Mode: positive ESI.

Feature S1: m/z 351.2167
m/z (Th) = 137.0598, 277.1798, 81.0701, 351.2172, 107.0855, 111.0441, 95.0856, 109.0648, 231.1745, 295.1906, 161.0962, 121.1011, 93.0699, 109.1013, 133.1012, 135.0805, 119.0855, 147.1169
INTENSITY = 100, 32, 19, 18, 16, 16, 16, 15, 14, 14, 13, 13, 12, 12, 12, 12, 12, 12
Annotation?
Composition C20H31O5+; not identified further. Estimated probability 0.99. Retention time: 495 s.
Peaks:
  81.0701: C6H9+
  93.0699: C7H9+
  95.0856: C7H11+
  107.0855: C8H11+
  109.0648: C7H9O+
  109.1013: C8H13+
  111.0441: C6H7O2+
  119.0855: C9H11+
  133.1012: C10H13+
  135.0805: C9H11O+
  137.0598: C8H9O2+
  147.1169: C11H15+
  161.0962: C11H13O+
  231.1745: C16H23O+
  277.1798: C17H25O3+ (loss of C3H6O2)
  295.1906: C17H27O4+ (loss of C3H4O)
  351.2172: C20H31O5+ precursor

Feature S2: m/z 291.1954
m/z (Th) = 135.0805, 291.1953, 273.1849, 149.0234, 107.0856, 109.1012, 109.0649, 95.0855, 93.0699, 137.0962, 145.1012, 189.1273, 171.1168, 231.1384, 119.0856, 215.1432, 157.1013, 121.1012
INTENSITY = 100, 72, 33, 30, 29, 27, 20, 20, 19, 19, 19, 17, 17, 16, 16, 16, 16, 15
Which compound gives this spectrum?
Ion C18H27O3+, likely [M+H]+ of C18H26O3; structure open. Estimated probability 0.74. Retention time: 497 s.
Ranked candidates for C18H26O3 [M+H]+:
  15,16-bisnor-13-oxo-8(17),11Elabdadien-19-oic acid, C=C1CCC2C(C)(C(=O)O)CCCC2(C)C1C=CC(C)=O (0.09)
  CC(=O)C=CC=C(C)C=CC12OC1(C)CC(O)CC2(C)C (in silico) (0.04)
  not listed (0.87)
Peaks:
  93.0699: C7H9+
  95.0855: C7H11+
  107.0856: C8H11+
  109.0649: C7H9O+
  109.1012: C8H13+
  119.0856: C9H11+
  135.0805: C9H11O+
  137.0962: C9H13O+
  145.1012: C11H13+
  149.0234: C8H5O3+
  157.1013: C12H13+
  171.1168: C13H15+
  189.1273: C13H17O+
  215.1432: C15H19O+ (loss of C3H8O2)
  231.1384: C15H19O2+ (loss of C3H8O)
  273.1849: C18H25O2+ (loss of H2O)
  291.1953: C18H27O3+ precursor

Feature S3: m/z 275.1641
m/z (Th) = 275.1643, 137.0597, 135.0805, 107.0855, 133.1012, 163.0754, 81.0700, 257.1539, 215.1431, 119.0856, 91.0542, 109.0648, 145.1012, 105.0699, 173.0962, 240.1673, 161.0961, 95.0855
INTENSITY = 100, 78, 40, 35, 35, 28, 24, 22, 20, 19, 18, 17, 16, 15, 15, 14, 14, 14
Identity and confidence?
Composition C17H23O3+; not identified further. Estimated probability 1.00. Retention time: 498 s.
Peaks:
  81.0700: C6H9+
  91.0542: C7H7+
  95.0855: C7H11+
  105.0699: C8H9+
  107.0855: C8H11+
  109.0648: C7H9O+
  119.0856: C9H11+
  133.1012: C10H13+
  135.0805: C9H11O+
  137.0597: C8H9O2+
  145.1012: C11H13+
  161.0961: C11H13O+
  163.0754: C10H11O2+
  173.0962: C12H13O+
  215.1431: C15H19O+ (loss of C2H4O2)
  257.1539: C17H21O2+ (loss of H2O)
  275.1643: C17H23O3+ precursor

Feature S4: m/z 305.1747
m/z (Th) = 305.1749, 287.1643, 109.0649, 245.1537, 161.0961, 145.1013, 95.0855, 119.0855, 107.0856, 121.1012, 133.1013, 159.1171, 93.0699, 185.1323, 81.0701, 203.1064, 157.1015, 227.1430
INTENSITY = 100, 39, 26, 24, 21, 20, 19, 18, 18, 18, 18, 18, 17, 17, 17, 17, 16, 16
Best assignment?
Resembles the [M+H]+ spectrum of parthenolide (C=C1C(=O)OC2C1CCC(C)=CCCC1(C)OC21, m/z 249.1485); the precursor differs by +C3H4O. So [M+H]+ of C18H24O4. The formula is firmer than the structure. Retention time: 498 s.
Peaks:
  81.0701: C6H9+
  93.0699: C7H9+
  95.0855: C7H11+
  107.0856: C8H11+
  109.0649: C7H9O+
  119.0855: C9H11+
  133.1013: C10H13+
  145.1013: C11H13+
  157.1015: C12H13+
  159.1171: C12H15+
  161.0961: C11H13O+
  185.1323: C14H17+
  203.1064: C13H15O2+
  227.1430: C16H19O+ (loss of C2H6O3)
  245.1537: C16H21O2+ (loss of C2H4O2)
  287.1643: C18H23O3+ (loss of H2O)
  305.1749: C18H25O4+ precursor

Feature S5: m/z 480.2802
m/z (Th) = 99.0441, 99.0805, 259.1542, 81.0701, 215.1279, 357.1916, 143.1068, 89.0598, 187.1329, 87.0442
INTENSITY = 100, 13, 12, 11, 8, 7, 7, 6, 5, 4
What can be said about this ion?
Ion C22H42NO10+, likely [M+NH4]+ of C22H38O10; structure open. Estimated probability 0.97. Retention time: 498 s.
Peaks:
  81.0701: C6H9+
  87.0442: C4H7O2+
  89.0598: C4H9O2+
  99.0441: C5H7O2+
  99.0805: C6H11O+
  143.1068: C8H15O2+
  187.1329: C10H19O3+
  215.1279: C11H19O4+
  259.1542: C13H23O5+

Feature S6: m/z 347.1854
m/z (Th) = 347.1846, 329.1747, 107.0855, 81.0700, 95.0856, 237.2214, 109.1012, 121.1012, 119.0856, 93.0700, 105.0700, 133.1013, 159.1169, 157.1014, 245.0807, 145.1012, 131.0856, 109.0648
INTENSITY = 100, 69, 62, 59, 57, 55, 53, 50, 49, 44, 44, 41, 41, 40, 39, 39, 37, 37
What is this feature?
Composition C20H27O5+; not identified further. Estimated probability 1.00. Retention time: 499 s.
Peaks:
  81.0700: C6H9+
  93.0700: C7H9+
  95.0856: C7H11+
  105.0700: C8H9+
  107.0855: C8H11+
  109.0648: C7H9O+
  109.1012: C8H13+
  119.0856: C9H11+
  131.0856: C10H11+
  133.1013: C10H13+
  145.1012: C11H13+
  157.1014: C12H13+
  159.1169: C12H15+
  245.0807: C14H13O4+
  329.1747: C20H25O4+ (loss of H2O)
  347.1846: C20H27O5+ precursor

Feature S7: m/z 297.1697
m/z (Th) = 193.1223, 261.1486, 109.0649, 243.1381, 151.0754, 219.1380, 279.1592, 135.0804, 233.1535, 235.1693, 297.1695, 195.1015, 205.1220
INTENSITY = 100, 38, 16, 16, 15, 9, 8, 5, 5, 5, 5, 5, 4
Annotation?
Composition C16H25O5+; not identified further. Estimated probability 1.00. Retention time: 500 s.
Peaks:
  109.0649: C7H9O+
  135.0804: C9H11O+
  151.0754: C9H11O2+
  193.1223: C12H17O2+
  195.1015: C11H15O3+
  205.1220: C13H17O2+ (loss of C3H8O3)
  219.1380: C14H19O2+ (loss of C2H6O3)
  233.1535: C15H21O2+ (loss of CH2O2 + H2O)
  235.1693: C15H23O2+ (loss of CH2O3)
  243.1381: C16H19O2+ (loss of 3 H2O)
  261.1486: C16H21O3+ (loss of 2 H2O)
  279.1592: C16H23O4+ (loss of H2O)
  297.1695: C16H25O5+ precursor

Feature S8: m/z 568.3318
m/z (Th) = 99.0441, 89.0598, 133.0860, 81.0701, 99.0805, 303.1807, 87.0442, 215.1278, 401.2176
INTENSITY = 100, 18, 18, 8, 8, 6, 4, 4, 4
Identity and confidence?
Ion C26H50NO12+, likely [M+NH4]+ of C26H46O12; structure open. Class: Carboxylic acids and derivatives. Estimated probability 0.96. Retention time: 501 s.
Peaks:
  81.0701: C6H9+
  87.0442: C4H7O2+
  89.0598: C4H9O2+
  99.0441: C5H7O2+
  99.0805: C6H11O+
  133.0860: C6H13O3+
  215.1278: C11H19O4+
  303.1807: C15H27O6+

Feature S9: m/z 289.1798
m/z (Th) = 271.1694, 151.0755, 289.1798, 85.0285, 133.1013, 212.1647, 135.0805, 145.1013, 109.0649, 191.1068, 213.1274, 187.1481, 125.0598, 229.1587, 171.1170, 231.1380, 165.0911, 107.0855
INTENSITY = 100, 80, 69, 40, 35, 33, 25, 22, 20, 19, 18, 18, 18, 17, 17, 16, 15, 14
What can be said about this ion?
Composition C18H25O3+; not identified further. Estimated probability 1.00. Retention time: 501 s.
Peaks:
  85.0285: C4H5O2+
  107.0855: C8H11+
  109.0649: C7H9O+
  125.0598: C7H9O2+
  133.1013: C10H13+
  135.0805: C9H11O+
  145.1013: C11H13+
  151.0755: C9H11O2+
  165.0911: C10H13O2+
  171.1170: C13H15+
  187.1481: C14H19+
  191.1068: C12H15O2+ (loss of C6H10O)
  213.1274: C15H17O+ (loss of C3H8O2)
  229.1587: C16H21O+ (loss of C2H4O2)
  231.1380: C15H19O2+ (loss of C3H6O)
  271.1694: C18H23O2+ (loss of H2O)
  289.1798: C18H25O3+ precursor

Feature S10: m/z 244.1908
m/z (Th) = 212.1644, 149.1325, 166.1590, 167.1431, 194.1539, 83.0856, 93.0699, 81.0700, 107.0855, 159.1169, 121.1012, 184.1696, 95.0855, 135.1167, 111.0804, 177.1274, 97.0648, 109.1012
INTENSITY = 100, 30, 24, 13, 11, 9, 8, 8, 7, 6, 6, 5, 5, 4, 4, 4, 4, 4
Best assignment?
Ion C13H26NO3+, likely [M+H]+ of C13H25NO3; structure open. Estimated probability 1.00. Retention time: 502 s.
Peaks:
  81.0700: C6H9+
  83.0856: C6H11+
  93.0699: C7H9+
  95.0855: C7H11+
  97.0648: C6H9O+
  107.0855: C8H11+
  109.1012: C8H13+
  111.0804: C7H11O+
  135.1167: C10H15+
  149.1325: C11H17+ (loss of C2H9NO3)
  159.1169: C12H15+ (loss of CH11NO3)
  166.1590: C11H20N+ (loss of C2H6O3)
  167.1431: C11H19O+ (loss of C2H7NO2)
  177.1274: C12H17O+ (loss of CH9NO2)
  184.1696: C11H22NO+ (loss of C2H4O2)
  194.1539: C12H20NO+ (loss of CH6O2)
  212.1644: C12H22NO2+ (loss of CH4O)

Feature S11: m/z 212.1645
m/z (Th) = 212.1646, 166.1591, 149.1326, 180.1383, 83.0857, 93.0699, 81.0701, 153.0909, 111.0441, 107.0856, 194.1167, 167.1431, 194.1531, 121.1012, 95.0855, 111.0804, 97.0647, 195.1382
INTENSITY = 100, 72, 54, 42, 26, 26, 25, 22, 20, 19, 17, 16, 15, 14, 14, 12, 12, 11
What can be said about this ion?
Composition C12H22NO2+; not identified further. Estimated probability 1.00. Retention time: 503 s.
Peaks:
  81.0701: C6H9+
  83.0857: C6H11+
  93.0699: C7H9+
  95.0855: C7H11+
  97.0647: C6H9O+
  107.0856: C8H11+
  111.0441: C6H7O2+
  111.0804: C7H11O+
  149.1326: C11H17+ (loss of CH5NO2)
  153.0909: C9H13O2+ (loss of C3H9N)
  166.1591: C11H20N+ (loss of CH2O2)
  167.1431: C11H19O+ (loss of CH3NO)
  180.1383: C11H18NO+ (loss of CH4O)
  194.1531: C12H20NO+ (loss of H2O)
  195.1382: C12H19O2+ (loss of NH3)
  212.1646: C12H22NO2+ precursor

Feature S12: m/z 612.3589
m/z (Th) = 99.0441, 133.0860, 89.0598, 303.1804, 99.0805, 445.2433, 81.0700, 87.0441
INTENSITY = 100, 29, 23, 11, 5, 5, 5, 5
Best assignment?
Ion C28H54NO13+, likely [M+NH4]+ of C28H50O13; structure open. Class: Carboxylic acids and derivatives. Estimated probability 0.97. Retention time: 503 s.
Peaks:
  81.0700: C6H9+
  87.0441: C4H7O2+
  89.0598: C4H9O2+
  99.0441: C5H7O2+
  99.0805: C6H11O+
  133.0860: C6H13O3+
  303.1804: C15H27O6+

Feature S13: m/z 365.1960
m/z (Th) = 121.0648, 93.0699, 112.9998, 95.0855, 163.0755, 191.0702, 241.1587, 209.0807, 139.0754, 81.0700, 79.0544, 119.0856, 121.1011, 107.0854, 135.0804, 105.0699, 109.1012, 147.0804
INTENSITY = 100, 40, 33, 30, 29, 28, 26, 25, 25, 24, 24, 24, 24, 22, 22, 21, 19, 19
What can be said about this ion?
Ion C20H29O6+, likely [M+H]+ of C20H28O6; structure open. Estimated probability 0.92. Retention time: 504 s.
Peaks:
  79.0544: C6H7+
  81.0700: C6H9+
  93.0699: C7H9+
  95.0855: C7H11+
  105.0699: C8H9+
  107.0854: C8H11+
  109.1012: C8H13+
  119.0856: C9H11+
  121.0648: C8H9O+
  135.0804: C9H11O+
  139.0754: C8H11O2+
  147.0804: C10H11O+
  163.0755: C10H11O2+
  191.0702: C11H11O3+
  209.0807: C11H13O4+
  241.1587: C17H21O+

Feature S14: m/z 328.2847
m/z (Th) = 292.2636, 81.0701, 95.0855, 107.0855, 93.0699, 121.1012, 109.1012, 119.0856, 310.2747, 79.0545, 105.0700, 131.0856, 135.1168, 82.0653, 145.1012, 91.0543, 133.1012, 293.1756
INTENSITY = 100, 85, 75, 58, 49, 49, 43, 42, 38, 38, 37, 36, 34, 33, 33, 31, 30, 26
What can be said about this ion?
Ion C19H38NO3+, likely [M+H]+ of C19H37NO3; structure open. Estimated probability 0.87. Retention time: 505 s.
Peaks:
  79.0545: C6H7+
  81.0701: C6H9+
  82.0653: C5H8N+
  91.0543: C7H7+
  93.0699: C7H9+
  95.0855: C7H11+
  105.0700: C8H9+
  107.0855: C8H11+
  109.1012: C8H13+
  119.0856: C9H11+
  131.0856: C10H11+
  133.1012: C10H13+
  135.1168: C10H15+
  145.1012: C11H13+
  292.2636: C19H34NO+ (loss of 2 H2O)
  310.2747: C19H36NO2+ (loss of H2O)

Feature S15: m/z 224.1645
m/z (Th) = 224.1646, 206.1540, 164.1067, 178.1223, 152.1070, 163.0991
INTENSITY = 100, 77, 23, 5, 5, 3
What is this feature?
Ion C13H22NO2+, likely [M+H]+ of C13H21NO2; structure open. Estimated probability 0.85. Retention time: 505 s.
Peaks:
  152.1070: C9H14NO+ (loss of C4H8O)
  164.1067: C10H14NO+ (loss of C3H8O)
  178.1223: C11H16NO+ (loss of C2H6O)
  206.1540: C13H20NO+ (loss of H2O)
  224.1646: C13H22NO2+ precursor

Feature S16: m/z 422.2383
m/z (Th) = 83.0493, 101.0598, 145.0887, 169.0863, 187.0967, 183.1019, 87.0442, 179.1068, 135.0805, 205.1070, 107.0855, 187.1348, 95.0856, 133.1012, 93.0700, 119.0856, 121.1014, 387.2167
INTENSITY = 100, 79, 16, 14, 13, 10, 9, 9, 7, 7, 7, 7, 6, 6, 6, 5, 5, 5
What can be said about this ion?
Ion C19H36NO9+, likely [M+NH4]+ of C19H32O9; structure open. Estimated probability 0.91. Retention time: 505 s.
Peaks:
  83.0493: C5H7O+
  87.0442: C4H7O2+
  93.0700: C7H9+
  95.0856: C7H11+
  101.0598: C5H9O2+
  107.0855: C8H11+
  119.0856: C9H11+
  133.1012: C10H13+
  135.0805: C9H11O+
  169.0863: C9H13O3+
  179.1068: C11H15O2+
  183.1019: C10H15O3+
  187.0967: C9H15O4+
  205.1070: C9H17O5+

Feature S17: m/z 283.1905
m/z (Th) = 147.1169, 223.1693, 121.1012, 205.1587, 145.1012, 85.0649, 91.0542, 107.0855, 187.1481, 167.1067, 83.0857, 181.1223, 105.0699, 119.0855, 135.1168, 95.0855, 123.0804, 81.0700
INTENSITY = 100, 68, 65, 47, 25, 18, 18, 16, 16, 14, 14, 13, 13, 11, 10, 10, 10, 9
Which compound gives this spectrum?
Ion C16H27O4+, likely [M+H]+ of C16H26O4; structure open. Estimated probability 0.90. Retention time: 508 s.
Peaks:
  81.0700: C6H9+
  83.0857: C6H11+
  85.0649: C5H9O+
  91.0542: C7H7+
  95.0855: C7H11+
  105.0699: C8H9+
  107.0855: C8H11+
  119.0855: C9H11+
  123.0804: C8H11O+
  135.1168: C10H15+
  145.1012: C11H13+
  147.1169: C11H15+
  167.1067: C10H15O2+
  181.1223: C11H17O2+
  187.1481: C14H19+ (loss of C2H8O4)
  205.1587: C14H21O+ (loss of C2H6O3)
  223.1693: C14H23O2+ (loss of C2H4O2)

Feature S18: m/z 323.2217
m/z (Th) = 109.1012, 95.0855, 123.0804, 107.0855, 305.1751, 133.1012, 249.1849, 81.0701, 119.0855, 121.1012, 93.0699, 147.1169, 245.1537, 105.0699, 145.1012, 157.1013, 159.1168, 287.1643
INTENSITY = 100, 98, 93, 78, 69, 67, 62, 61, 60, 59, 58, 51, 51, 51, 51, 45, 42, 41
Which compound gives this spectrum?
Composition C19H31O4+; not identified further. Estimated probability 0.99. Retention time: 510 s.
Peaks:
  81.0701: C6H9+
  93.0699: C7H9+
  95.0855: C7H11+
  105.0699: C8H9+
  107.0855: C8H11+
  109.1012: C8H13+
  119.0855: C9H11+
  123.0804: C8H11O+
  133.1012: C10H13+
  145.1012: C11H13+
  147.1169: C11H15+
  157.1013: C12H13+
  159.1168: C12H15+
  245.1537: C16H21O2+ (loss of C3H10O2)
  249.1849: C16H25O2+ (loss of C3H6O2)

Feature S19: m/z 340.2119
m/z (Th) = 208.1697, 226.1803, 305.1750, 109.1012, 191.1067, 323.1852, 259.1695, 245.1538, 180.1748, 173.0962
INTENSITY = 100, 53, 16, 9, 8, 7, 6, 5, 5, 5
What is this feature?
Composition C18H30NO5+; not identified further. Estimated probability 0.97. Retention time: 513 s.
Peaks:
  109.1012: C8H13+
  173.0962: C12H13O+
  180.1748: C12H22N+
  191.1067: C12H15O2+
  208.1697: C13H22NO+
  226.1803: C13H24NO2+
  245.1538: C16H21O2+ (loss of C2H9NO3)
  259.1695: C17H23O2+ (loss of CH7NO3)
  305.1750: C18H25O4+ (loss of H2O + NH3)
  323.1852: C18H27O5+ (loss of NH3)

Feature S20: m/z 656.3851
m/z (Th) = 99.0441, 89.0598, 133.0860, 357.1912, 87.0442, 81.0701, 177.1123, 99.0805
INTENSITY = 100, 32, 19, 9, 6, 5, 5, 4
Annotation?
Ion C30H58NO14+, likely [M+NH4]+ of C30H54O14; structure open. Estimated probability 0.99. Retention time: 513 s.
Peaks:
  81.0701: C6H9+
  87.0442: C4H7O2+
  89.0598: C4H9O2+
  99.0441: C5H7O2+
  99.0805: C6H11O+
  133.0860: C6H13O3+
  177.1123: C8H17O4+
  357.1912: C18H29O7+

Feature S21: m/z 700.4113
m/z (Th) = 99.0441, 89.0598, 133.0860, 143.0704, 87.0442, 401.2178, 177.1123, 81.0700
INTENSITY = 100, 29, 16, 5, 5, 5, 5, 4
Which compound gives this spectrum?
Ion C32H62NO15+, likely [M+NH4]+ of C32H58O15; structure open. Estimated probability 0.99. Retention time: 514 s.
Peaks:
  81.0700: C6H9+
  87.0442: C4H7O2+
  89.0598: C4H9O2+
  99.0441: C5H7O2+
  133.0860: C6H13O3+
  143.0704: C7H11O3+
  177.1123: C8H17O4+

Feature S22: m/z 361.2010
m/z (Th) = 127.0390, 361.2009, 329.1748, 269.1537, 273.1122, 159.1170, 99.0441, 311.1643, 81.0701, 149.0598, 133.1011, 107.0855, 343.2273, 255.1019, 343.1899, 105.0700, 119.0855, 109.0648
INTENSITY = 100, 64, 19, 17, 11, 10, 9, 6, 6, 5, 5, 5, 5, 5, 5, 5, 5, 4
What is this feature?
Composition C21H29O5+; not identified further. Estimated probability 1.00. Retention time: 514 s.
Peaks:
  81.0701: C6H9+
  99.0441: C5H7O2+
  105.0700: C8H9+
  107.0855: C8H11+
  109.0648: C7H9O+
  119.0855: C9H11+
  127.0390: C6H7O3+
  133.1011: C10H13+
  149.0598: C9H9O2+
  159.1170: C12H15+
  269.1537: C18H21O2+ (loss of C3H8O3)
  273.1122: C16H17O4+ (loss of C5H12O)
  311.1643: C20H23O3+ (loss of CH6O2)
  329.1748: C20H25O4+ (loss of CH4O)
  343.1899: C21H27O4+ (loss of H2O)
  361.2009: C21H29O5+ precursor

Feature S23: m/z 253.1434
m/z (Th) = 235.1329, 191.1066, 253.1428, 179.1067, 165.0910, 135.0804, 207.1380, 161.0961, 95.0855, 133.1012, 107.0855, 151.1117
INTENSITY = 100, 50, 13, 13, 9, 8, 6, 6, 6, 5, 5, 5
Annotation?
Ion C14H21O4+, likely [M+H]+ of C14H20O4; structure open. Estimated probability 0.94. Retention time: 516 s.
Ranked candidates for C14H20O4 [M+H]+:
  5-(2,3-dimethoxy-4-methylphenyl)pentanoic acid, COc1c(C)ccc(CCCCC(=O)O)c1OC (0.07)
  5-(2,5-dimethoxy-4-methylphenyl)pentanoic acid, COc1cc(CCCCC(=O)O)c(OC)cc1C (0.03)
  5-(3,5-dimethoxy-4-methylphenyl)pentanoic acid, COc1cc(CCCCC(=O)O)cc(OC)c1C (0.03)
  not listed (0.87)
Peaks:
  95.0855: C7H11+
  107.0855: C8H11+
  133.1012: C10H13+
  135.0804: C9H11O+
  151.1117: C10H15O+
  161.0961: C11H13O+ (loss of C3H8O3)
  165.0910: C10H13O2+ (loss of C4H8O2)
  179.1067: C11H15O2+ (loss of C3H6O2)
  191.1066: C12H15O2+ (loss of C2H6O2)
  207.1380: C13H19O2+ (loss of CH2O2)
  235.1329: C14H19O3+ (loss of H2O)
  253.1428: C14H21O4+ precursor

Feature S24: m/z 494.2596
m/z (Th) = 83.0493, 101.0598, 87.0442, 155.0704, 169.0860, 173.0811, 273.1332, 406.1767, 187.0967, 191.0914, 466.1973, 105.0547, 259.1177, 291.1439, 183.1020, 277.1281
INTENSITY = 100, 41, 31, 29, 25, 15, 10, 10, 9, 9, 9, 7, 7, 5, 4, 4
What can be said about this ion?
Ion C22H40NO11+, likely [M+NH4]+ of C22H36O11; structure open. Estimated probability 0.98. Retention time: 517 s.
Peaks:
  83.0493: C5H7O+
  87.0442: C4H7O2+
  101.0598: C5H9O2+
  105.0547: C4H9O3+
  155.0704: C8H11O3+
  169.0860: C9H13O3+
  173.0811: C8H13O4+
  183.1020: C10H15O3+
  187.0967: C9H15O4+
  191.0914: C8H15O5+
  259.1177: C12H19O6+
  273.1332: C13H21O6+
  277.1281: C12H21O7+
  291.1439: C13H23O7+

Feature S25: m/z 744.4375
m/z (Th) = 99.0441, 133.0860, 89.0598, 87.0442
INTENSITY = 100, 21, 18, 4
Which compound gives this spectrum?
Ion C34H66NO16+, likely [M+NH4]+ of C34H62O16; structure open. Estimated probability 0.99. Retention time: 519 s.
Peaks:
  87.0442: C4H7O2+
  89.0598: C4H9O2+
  99.0441: C5H7O2+
  133.0860: C6H13O3+

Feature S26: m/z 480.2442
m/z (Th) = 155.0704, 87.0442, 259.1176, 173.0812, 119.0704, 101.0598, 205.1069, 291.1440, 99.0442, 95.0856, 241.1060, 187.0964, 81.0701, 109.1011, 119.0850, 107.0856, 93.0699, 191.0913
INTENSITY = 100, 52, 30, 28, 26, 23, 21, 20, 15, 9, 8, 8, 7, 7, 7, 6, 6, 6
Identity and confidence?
Ion C21H38NO11+, likely [M+NH4]+ of C21H34O11; structure open. Estimated probability 0.96. Retention time: 519 s.
Peaks:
  81.0701: C6H9+
  87.0442: C4H7O2+
  93.0699: C7H9+
  95.0856: C7H11+
  99.0442: C5H7O2+
  101.0598: C5H9O2+
  107.0856: C8H11+
  109.1011: C8H13+
  119.0704: C5H11O3+
  119.0850: C9H11+
  155.0704: C8H11O3+
  173.0812: C8H13O4+
  187.0964: C9H15O4+
  191.0913: C8H15O5+
  205.1069: C9H17O5+
  259.1176: C12H19O6+
  291.1440: C13H23O7+

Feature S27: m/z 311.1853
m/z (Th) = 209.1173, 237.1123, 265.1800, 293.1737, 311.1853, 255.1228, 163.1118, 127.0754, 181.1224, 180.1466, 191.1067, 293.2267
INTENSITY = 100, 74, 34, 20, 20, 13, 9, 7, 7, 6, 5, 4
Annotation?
Composition C17H27O5+; not identified further. Estimated probability 0.94. Retention time: 519 s.
Peaks:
  127.0754: C7H11O2+
  163.1118: C11H15O+
  181.1224: C11H17O2+
  191.1067: C12H15O2+
  209.1173: C12H17O3+
  237.1123: C13H17O4+ (loss of C4H10O)
  255.1228: C13H19O5+ (loss of C4H8)
  265.1800: C16H25O3+ (loss of CH2O2)
  311.1853: C17H27O5+ precursor

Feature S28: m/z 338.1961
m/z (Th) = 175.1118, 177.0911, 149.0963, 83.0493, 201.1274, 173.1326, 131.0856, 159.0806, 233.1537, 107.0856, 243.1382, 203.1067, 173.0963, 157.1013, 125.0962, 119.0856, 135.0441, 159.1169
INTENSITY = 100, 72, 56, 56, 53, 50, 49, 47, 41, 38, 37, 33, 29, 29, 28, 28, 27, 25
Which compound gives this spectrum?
Composition C18H28NO5+; not identified further. Estimated probability 0.99. Retention time: 520 s.
Peaks:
  83.0493: C5H7O+
  107.0856: C8H11+
  119.0856: C9H11+
  125.0962: C8H13O+
  131.0856: C10H11+
  135.0441: C8H7O2+
  149.0963: C10H13O+
  157.1013: C12H13+
  159.0806: C11H11O+
  159.1169: C12H15+
  173.0963: C12H13O+
  173.1326: C13H17+
  175.1118: C12H15O+
  177.0911: C11H13O2+
  201.1274: C14H17O+
  203.1067: C13H15O2+
  233.1537: C15H21O2+
  243.1382: C16H19O2+ (loss of C2H9NO3)

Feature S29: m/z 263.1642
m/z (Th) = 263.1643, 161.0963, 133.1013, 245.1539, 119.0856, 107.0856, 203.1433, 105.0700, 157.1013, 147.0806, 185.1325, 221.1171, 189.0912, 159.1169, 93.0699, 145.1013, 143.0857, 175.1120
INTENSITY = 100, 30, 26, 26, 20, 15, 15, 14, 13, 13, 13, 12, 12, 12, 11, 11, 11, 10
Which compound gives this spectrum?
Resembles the [M+H-H2O]+ spectrum of artemisinin (CC1CCC2C(C)C(=O)OC3OC4(C)CCC1C32OO4, m/z 265.1434); the precursor differs by +CH2 -O. Ion formula C16H23O3+. The link is tentative. Retention time: 521 s.
Peaks:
  93.0699: C7H9+
  105.0700: C8H9+
  107.0856: C8H11+
  119.0856: C9H11+
  133.1013: C10H13+
  143.0857: C11H11+
  145.1013: C11H13+
  147.0806: C10H11O+
  157.1013: C12H13+
  159.1169: C12H15+
  161.0963: C11H13O+
  175.1120: C12H15O+ (loss of C4H8O2)
  185.1325: C14H17+ (loss of C2H6O3)
  189.0912: C12H13O2+ (loss of C4H10O)
  203.1433: C14H19O+ (loss of C2H4O2)
  245.1539: C16H21O2+ (loss of H2O)
  263.1643: C16H23O3+ precursor

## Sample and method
Source given for the study: environmental samples
Acquired on: Q Exactive
Study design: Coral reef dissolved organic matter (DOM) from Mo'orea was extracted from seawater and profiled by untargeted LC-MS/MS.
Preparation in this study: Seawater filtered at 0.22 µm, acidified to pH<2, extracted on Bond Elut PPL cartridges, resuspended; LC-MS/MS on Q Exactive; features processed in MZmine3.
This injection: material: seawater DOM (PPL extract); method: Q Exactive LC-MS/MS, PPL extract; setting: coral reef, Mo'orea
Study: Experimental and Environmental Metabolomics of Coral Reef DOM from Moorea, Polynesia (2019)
